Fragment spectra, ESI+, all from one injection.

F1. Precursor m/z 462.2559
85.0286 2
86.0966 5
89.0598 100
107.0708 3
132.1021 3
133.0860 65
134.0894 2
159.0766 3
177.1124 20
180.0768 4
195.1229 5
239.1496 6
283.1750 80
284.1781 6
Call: Likely formula C18H36O12 ([M+NH4]+, ion C18H40NO12+). Class: Organooxygen compounds. Confidence 0.98. It comes off at 0.6 min.
Annotated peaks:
- 283.1750: C12H27O7+
- 239.1496: C10H23O6+
- 195.1229: C8H19O5+
- 177.1124: C8H17O4+
- 89.0598: C4H9O2+
Chance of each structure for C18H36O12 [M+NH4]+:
- OCCOCCOCCOCCOCCOCCOC1OC(CO)C(O)C(O)C1O (in silico) (20%)
- none of these (80%)

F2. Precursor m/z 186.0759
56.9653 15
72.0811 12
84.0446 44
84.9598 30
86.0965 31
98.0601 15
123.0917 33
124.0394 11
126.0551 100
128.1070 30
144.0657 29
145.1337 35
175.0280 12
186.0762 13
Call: The ion is C8H12NO4+. Confidence 1.00. It comes off at 0.6 min.
Annotated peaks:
- 186.0762: C8H12NO4+ (precursor)
- 144.0657: C6H10NO3+ (C2H2O lost)
- 126.0551: C6H8NO2+ (C2H4O2 lost)
- 124.0394: C6H6NO2+ (C2H6O2 lost)
- 98.0601: C5H8NO+ (C3H4O3 lost)
- 86.0965: C5H12N+ (C3O4 lost)
- 84.0446: C4H6NO+
- 72.0811: C4H10N+
Chance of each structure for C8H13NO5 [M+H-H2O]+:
- CC(=O)NC1C2OCC(O2)C(O)C1O (16%)
- none of these (84%)

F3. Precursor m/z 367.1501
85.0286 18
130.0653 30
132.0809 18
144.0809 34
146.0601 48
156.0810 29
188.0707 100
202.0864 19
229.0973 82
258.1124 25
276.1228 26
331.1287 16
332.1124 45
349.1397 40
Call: Level 3: C17H22N2O7 | [M+H]+ | 1-beta-D-Glucopyranosyl-L-tryptophan or isomer | NC(Cc1cn(C2OC(CO)C(O)C(O)C2O)c2ccccc12)C(=O)O. It comes off at 0.6 min.
Annotated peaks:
- 332.1124: C17H18NO6+ (H2O + NH3 lost)
- 276.1228: C15H18NO4+ (C2H5NO3 lost)
- 258.1124: C15H16NO3+
- 229.0973: C13H13N2O2+
- 202.0864: C12H12NO2+
- 188.0707: C11H10NO2+
- 156.0810: C11H10N+
- 146.0601: C9H8NO+
- 144.0809: C10H10N+
- 132.0809: C9H10N+
- 130.0653: C9H8N+
- 85.0286: C4H5O2+

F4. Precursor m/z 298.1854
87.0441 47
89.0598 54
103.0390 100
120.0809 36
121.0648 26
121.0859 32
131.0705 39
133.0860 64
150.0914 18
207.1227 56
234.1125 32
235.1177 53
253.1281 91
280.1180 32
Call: The ion is C12H28NO7+. Class: Carboxylic acids and derivatives. Confidence 1.00. It comes off at 0.6 min.
Annotated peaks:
- 253.1281: C10H21O7+ (C2H7N lost)
- 235.1177: C10H19O6+ (C2H9NO lost)
- 207.1227: C9H19O5+ (C3H9NO2 lost)
- 150.0914: C9H12NO+
- 131.0705: C6H11O3+
- 121.0859: C5H13O3+
- 121.0648: C8H9O+
- 103.0390: C4H7O3+
- 89.0598: C4H9O2+
- 87.0441: C4H7O2+

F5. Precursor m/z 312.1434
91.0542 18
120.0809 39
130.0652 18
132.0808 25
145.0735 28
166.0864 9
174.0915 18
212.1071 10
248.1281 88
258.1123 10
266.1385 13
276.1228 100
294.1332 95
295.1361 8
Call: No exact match. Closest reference: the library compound, O=CC(NC(Cc1ccccc1)C(=O)O)C(O)C(O)C(O)CO ([M+H]+ 328.1391), shifted by -15.9949 (-O). Likely C15H21NO6, observed as [M+H]+. Treat the relationship as a lead only. It comes off at 0.6 min.
Annotated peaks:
- 294.1332: C15H20NO5+ (H2O lost)
- 276.1228: C15H18NO4+ (2 H2O lost)
- 266.1385: C14H20NO4+ (CH2O2 lost)
- 258.1123: C15H16NO3+ (3 H2O lost)
- 248.1281: C14H18NO3+ (CH2O2 + H2O lost)
- 212.1071: C14H14NO+
- 174.0915: C11H12NO+
- 166.0864: C9H12NO2+
- 132.0808: C9H10N+
- 130.0652: C9H8N+
- 120.0809: C8H10N+
- 91.0542: C7H7+

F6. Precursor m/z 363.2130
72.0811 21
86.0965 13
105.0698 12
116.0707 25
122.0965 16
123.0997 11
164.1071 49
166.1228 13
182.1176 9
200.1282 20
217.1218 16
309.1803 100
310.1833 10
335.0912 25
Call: Likely formula C16H30N2O7 ([M+H]+, ion C16H31N2O7+). Confidence 0.91. It comes off at 0.7 min.
Annotated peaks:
- 309.1803: C16H25N2O4+ (3 H2O lost)
- 217.1218: C14H17O2+
- 200.1282: C10H18NO3+
- 182.1176: C10H16NO2+
- 166.1228: C10H16NO+
- 164.1071: C10H14NO+
- 122.0965: C8H12N+
- 116.0707: C5H10NO2+
- 105.0698: C8H9+
- 86.0965: C5H12N+
- 72.0811: C4H10N+
Chance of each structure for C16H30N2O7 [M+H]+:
- CC(C)C(NC(=O)C(NCC1(O)OCCC(O)C1O)C(C)C)C(=O)O (in silico) (11%)
- CC(C)C(NC(=O)C(NCC(=O)C(O)C(O)C(C)O)C(C)C)C(=O)O (in silico) (3%)
- none of these (86%)

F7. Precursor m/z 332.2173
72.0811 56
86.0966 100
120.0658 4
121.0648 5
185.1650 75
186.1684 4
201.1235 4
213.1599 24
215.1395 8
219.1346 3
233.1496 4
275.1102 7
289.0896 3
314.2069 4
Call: Likely formula C15H29N3O5 ([M+H]+, ion C15H30N3O5+). Confidence 0.99. It comes off at 0.7 min.
Annotated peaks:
- 314.2069: C15H28N3O4+ (H2O lost)
- 215.1395: C10H19N2O3+
- 213.1599: C11H21N2O2+
- 185.1650: C10H21N2O+
- 121.0648: C8H9O+
- 120.0658: C4H10NO3+
- 86.0966: C5H12N+
- 72.0811: C4H10N+
Chance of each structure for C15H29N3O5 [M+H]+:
- Leu-Val-Thr, CC(C)CC(N)C(=O)NC(C(=O)NC(C(=O)O)C(C)O)C(C)C (9%)
- Ile-Val-Thr, CCC(C)C(N)C(=O)NC(C(=O)NC(C(=O)O)C(C)O)C(C)C (3%)
- none of these (88%)

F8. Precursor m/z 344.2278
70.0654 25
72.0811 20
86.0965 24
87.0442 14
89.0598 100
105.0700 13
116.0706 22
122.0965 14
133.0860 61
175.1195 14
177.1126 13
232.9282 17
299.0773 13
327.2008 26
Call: The ion is C14H34NO8+. Confidence 1.00. It comes off at 0.7 min.
Annotated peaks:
- 327.2008: C14H31O8+ (NH3 lost)
- 177.1126: C8H17O4+
- 105.0700: C8H9+
- 89.0598: C4H9O2+
- 87.0442: C4H7O2+

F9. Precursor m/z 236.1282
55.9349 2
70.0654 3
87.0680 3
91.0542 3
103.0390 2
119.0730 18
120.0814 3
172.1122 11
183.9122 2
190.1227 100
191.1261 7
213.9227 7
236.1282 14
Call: Likely formula C13H17NO3 ([M+H]+, ion C13H18NO3+). Confidence 0.98. It comes off at 0.7 min.
Annotated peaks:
- 236.1282: C13H18NO3+ (precursor)
- 190.1227: C12H16NO+ (CH2O2 lost)
- 172.1122: C12H14N+ (CH2O2 + H2O lost)
- 119.0730: C8H9N+•
Chance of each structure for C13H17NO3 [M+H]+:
- CC(=O)C(C)NC(Cc1ccccc1)C(=O)O (in silico) (19%)
- none of these (81%)

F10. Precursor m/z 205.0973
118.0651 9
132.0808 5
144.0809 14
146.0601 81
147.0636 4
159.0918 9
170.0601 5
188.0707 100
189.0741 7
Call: [M+H]+ of Tryptophan (C11H12N2O2); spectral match. NC(Cc1c[nH]c2ccccc12)C(=O)O Alternative with the same formula: O=C(O)CNCc1c[nH]c2ccccc12. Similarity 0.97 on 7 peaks. It comes off at 0.8 min.
Annotated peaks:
- 188.0707: C11H10NO2+ (NH3 lost)
- 170.0601: C11H8NO+ (H2O + NH3 lost)
- 159.0918: C10H11N2+ (CH2O2 lost)
- 146.0601: C9H8NO+ (C2H5NO lost)
- 144.0809: C10H10N+ (CH3NO2 lost)
- 132.0808: C9H10N+ (C2H3NO2 lost)
- 118.0651: C8H8N+ (C3H5NO2 lost)

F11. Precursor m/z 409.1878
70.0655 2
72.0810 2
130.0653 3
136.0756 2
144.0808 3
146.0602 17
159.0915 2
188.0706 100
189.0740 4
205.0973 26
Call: The ion is C22H25N4O4+. Confidence 0.99. It comes off at 0.9 min.
Annotated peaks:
- 205.0973: C11H13N2O2+
- 188.0706: C11H10NO2+
- 146.0602: C9H8NO+
Chance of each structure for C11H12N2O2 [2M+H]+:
- Tryptophan, NC(Cc1c[nH]c2ccccc12)C(=O)O (30%)
- none of these (70%)

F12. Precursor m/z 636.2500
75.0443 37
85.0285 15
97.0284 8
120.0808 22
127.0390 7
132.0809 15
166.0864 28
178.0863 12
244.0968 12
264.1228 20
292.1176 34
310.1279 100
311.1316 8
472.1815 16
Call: The ion is C27H42NO16+. Confidence 0.99. It comes off at 0.9 min.
Annotated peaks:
- 472.1815: C21H30NO11+
- 310.1279: C15H20NO6+
- 292.1176: C15H18NO5+
- 264.1228: C14H18NO4+
- 244.0968: C14H14NO3+
- 178.0863: C10H12NO2+
- 166.0864: C9H12NO2+
- 132.0809: C9H10N+
- 127.0390: C6H7O3+
- 120.0808: C8H10N+
- 97.0284: C5H5O2+
- 85.0285: C4H5O2+
- 75.0443: C3H7O2+

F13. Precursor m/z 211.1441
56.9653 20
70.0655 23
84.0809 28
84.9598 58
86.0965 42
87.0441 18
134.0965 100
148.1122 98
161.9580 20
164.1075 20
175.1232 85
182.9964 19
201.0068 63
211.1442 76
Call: The ion is C11H19N2O2+. Confidence 1.00. It comes off at 1.0 min.
Annotated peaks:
- 211.1442: C11H19N2O2+ (precursor)
- 175.1232: C11H15N2+ (2 H2O lost)
- 164.1075: C10H14NO+ (CH5NO lost)
- 148.1122: C10H14N+ (CH5NO2 lost)
- 134.0965: C9H12N+ (C2H7NO2 lost)
- 87.0441: C4H7O2+
- 86.0965: C5H12N+
- 84.0809: C5H10N+
- 70.0655: C4H8N+

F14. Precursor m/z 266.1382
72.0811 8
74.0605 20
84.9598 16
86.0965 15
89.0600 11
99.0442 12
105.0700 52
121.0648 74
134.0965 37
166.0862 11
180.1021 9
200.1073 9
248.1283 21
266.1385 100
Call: The ion is C14H20NO4+. Confidence 1.00. It comes off at 1.1 min.
Annotated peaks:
- 266.1385: C14H20NO4+ (precursor)
- 248.1283: C14H18NO3+ (H2O lost)
- 200.1073: C13H14NO+ (CH6O3 lost)
- 180.1021: C10H14NO2+ (C4H6O2 lost)
- 166.0862: C9H12NO2+
- 134.0965: C9H12N+
- 121.0648: C8H9O+
- 105.0700: C8H9+
- 99.0442: C5H7O2+
- 86.0965: C5H12N+
- 74.0605: C3H8NO+
- 72.0811: C4H10N+

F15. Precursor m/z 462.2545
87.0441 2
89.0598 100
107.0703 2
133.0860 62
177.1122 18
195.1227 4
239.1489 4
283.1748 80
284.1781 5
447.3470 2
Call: Likely formula C18H36O12 ([M+NH4]+, ion C18H40NO12+). Confidence 0.98. It comes off at 1.1 min.
Annotated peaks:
- 283.1748: C12H27O7+
- 195.1227: C8H19O5+
- 177.1122: C8H17O4+
- 89.0598: C4H9O2+
Chance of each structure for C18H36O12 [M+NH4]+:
- OCCOCCOCCOCCOCCOCCOC1OC(CO)C(O)C(O)C1O (in silico) (20%)
- none of these (80%)

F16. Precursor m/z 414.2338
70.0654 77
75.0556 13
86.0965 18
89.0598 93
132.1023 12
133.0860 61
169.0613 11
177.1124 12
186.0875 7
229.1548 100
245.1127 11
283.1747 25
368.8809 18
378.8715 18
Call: Likely formula C18H31N5O6 ([M+H]+, ion C18H32N5O6+). Confidence 0.96. It comes off at 1.1 min.
Annotated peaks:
- 245.1127: C10H17N2O5+
- 229.1548: C11H21N2O3+
- 186.0875: C7H12N3O3+
- 177.1124: C8H17O4+
- 169.0613: C7H9N2O3+
- 132.1023: C6H14NO2+
- 89.0598: C4H9O2+
- 86.0965: C5H12N+
- 75.0556: C2H7N2O+
- 70.0654: C4H8N+

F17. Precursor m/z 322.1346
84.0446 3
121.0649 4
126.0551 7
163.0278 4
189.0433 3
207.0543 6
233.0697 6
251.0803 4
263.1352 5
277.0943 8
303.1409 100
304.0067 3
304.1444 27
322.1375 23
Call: Unknown. It comes off at 1.2 min.

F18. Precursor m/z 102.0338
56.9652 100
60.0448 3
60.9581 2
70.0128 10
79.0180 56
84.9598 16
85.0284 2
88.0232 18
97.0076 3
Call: Unknown. It comes off at 1.2 min.

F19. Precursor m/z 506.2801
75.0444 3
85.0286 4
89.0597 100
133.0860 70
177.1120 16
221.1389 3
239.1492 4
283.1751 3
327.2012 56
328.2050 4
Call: Likely formula C20H40O13 ([M+NH4]+, ion C20H44NO13+). Class: Organooxygen compounds. Confidence 0.96. It comes off at 1.2 min.
Annotated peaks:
- 327.2012: C14H31O8+
- 177.1120: C8H17O4+
- 89.0597: C4H9O2+
Chance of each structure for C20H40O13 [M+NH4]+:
- OCCOCCOCCOCCOCCOCCOCCOC1OC(CO)C(O)C(O)C1O (in silico) (20%)
- none of these (80%)

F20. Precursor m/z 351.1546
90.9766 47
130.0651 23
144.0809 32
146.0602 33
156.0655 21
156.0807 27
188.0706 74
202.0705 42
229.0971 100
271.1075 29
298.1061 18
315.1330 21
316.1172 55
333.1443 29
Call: Likely formula C17H22N2O6 ([M+H]+, ion C17H23N2O6+). Confidence 0.99. It comes off at 1.3 min.
Annotated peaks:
- 333.1443: C17H21N2O5+ (H2O lost)
- 316.1172: C17H18NO5+ (H2O + NH3 lost)
- 315.1330: C17H19N2O4+ (2 H2O lost)
- 298.1061: C17H16NO4+ (2 H2O + NH3 lost)
- 271.1075: C15H15N2O3+ (C2H8O3 lost)
- 229.0971: C13H13N2O2+
- 202.0705: C8H12NO5+
- 188.0706: C11H10NO2+
- 156.0807: C11H10N+
- 156.0655: C7H10NO3+
- 146.0602: C9H8NO+
- 144.0809: C10H10N+
- 130.0651: C9H8N+

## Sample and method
Organism or sample type: Homo sapiens
MS platform: Q Exactive
Study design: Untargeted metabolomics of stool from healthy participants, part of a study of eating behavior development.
This injection: clinical group: healthy; method: C18 RP-UHPLC, Q Exactive, positive mode; extract: ethanol-water (9:1); material: stool
Project: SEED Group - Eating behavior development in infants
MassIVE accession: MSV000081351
